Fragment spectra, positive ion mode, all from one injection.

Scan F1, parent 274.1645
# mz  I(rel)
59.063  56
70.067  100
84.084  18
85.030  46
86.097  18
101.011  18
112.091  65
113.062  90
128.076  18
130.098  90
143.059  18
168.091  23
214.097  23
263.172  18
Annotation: acylcarnitine; CAR 6:1;O; C13H23NO5; [M+H]+. Only the carbons, unsaturation and extra oxygens of the chain are known. Retention 4.1 min.
Assigned peaks: 70.067 C4H8N+; 85.030 C4H5O2+; 86.097 C5H12N+; 113.062 C6H9O2+

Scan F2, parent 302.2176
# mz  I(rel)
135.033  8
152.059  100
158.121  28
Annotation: No confident match or formula. Retention 4.1 min.

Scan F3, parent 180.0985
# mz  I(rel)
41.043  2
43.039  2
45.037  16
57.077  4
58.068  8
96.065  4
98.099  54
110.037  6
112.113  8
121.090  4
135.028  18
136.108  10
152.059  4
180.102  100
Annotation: Likely formula C8H15NO2 ([M+Na]+, ion C8H15NNaO2+). Another ion of the same compound would help confirm this. Retention 4.1 min.
Assigned peaks: 98.099 C6H12N+ (C2H3NaO2 lost); 112.113 C7H14N+ (CHNaO2 lost); 180.102 C8H15NNaO2+ (precursor)

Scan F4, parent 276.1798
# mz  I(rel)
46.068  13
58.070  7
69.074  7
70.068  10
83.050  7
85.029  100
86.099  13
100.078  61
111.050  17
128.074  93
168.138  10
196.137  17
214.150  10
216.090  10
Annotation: Lipid: CAR 6:0;O (C13H25NO5, [M+H]+). Only the carbons, unsaturation and extra oxygens of the chain are known. Retention 4.1 min.
Assigned peaks: 83.050 C5H7O+; 85.029 C4H5O2+; 86.099 C5H12N+; 168.138 C10H18NO+; 196.137 C11H18NO2+ (C2H8O3 lost)

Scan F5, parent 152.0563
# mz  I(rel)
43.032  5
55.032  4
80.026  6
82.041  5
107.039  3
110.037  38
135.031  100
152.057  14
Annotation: [M+H]+ of guanine (C5H5N5O); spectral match. c1(=O)nc(N)[nH]c2nc[nH]c12 Stereochemistry is not determined. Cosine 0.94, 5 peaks. May be an in-source fragment of F2. Retention 4.1 min.
Assigned peaks: 110.037 C4H4N3O+ (CH2N2 lost); 135.031 C5H3N4O+ (NH3 lost); 152.057 C5H6N5O+ (precursor)

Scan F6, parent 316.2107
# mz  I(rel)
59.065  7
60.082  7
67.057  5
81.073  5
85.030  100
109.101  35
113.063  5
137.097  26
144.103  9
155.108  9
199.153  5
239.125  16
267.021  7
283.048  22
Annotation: Lipid: CAR 9:1;O (C16H29NO5, [M+H]+). The places of the oxygens and of any double bond are not determined. Retention 4.1 min.
Assigned peaks: 60.082 C3H10N+; 85.030 C4H5O2+; 109.101 C8H13+; 137.097 C9H13O+; 144.103 C7H14NO2+; 155.108 C9H15O2+

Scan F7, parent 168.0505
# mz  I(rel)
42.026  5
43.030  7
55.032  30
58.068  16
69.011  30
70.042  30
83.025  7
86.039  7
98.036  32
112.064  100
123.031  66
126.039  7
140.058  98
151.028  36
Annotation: Ion formula C5H6N5O2+; adduct and structure open. Retention 4.2 min.
Assigned peaks: 83.025 C3H3N2O+ (C2H3N3O lost); 98.036 C3H4N3O+ (C2H2N2O lost); 123.031 C4H3N4O+ (CH3NO lost)

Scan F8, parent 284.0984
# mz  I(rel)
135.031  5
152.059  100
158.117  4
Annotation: Ion formula C10H14N5O5+; adduct and structure open. Retention 4.1 min.

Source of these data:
Sample origin: Haliotis discus hannai
Acquired on: ABI Sciex 5600 TripleTOF
Material: hepatopancreas
Treatment: 31 °C acute heat for 3 hours
Method: positive ion mode, HILIC
Acclimation: 30 °C for 62 days
Sample: chromatography: HILIC; Acquity UPLC BEH Amide (100 x 2.1mm, 1.7µm); heat exposure: group H exposure to 31°C for 3hours
Data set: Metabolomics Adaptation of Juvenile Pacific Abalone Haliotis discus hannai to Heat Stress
